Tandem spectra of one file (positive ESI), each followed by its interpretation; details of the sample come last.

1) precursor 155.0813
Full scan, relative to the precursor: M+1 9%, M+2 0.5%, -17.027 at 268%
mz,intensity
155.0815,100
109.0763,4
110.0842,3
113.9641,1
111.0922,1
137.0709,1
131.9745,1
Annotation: Composition C7H11N2O2+; not identified further. RT 102 s. Energy setting: 30.

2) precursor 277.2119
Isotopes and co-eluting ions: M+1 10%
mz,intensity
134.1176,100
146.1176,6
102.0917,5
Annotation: Best ion formula, uncertain: C13H29N2O4+. RT 104 s. Energy setting: 30.

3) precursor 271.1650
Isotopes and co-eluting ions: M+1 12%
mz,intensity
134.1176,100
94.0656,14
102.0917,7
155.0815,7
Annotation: Best ion formula, uncertain: C13H23N2O4+. RT 102 s. Energy setting: 30.

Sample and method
Organism: Mus musculus
Acquired on: Thermo Q Exactive Orbitrap
Material: kidney
Method: positive mode
Treatment: unilateral ischemia-reperfusion (UIR)
Time: day 21 after surgery
Strain: C57BL/6
Study: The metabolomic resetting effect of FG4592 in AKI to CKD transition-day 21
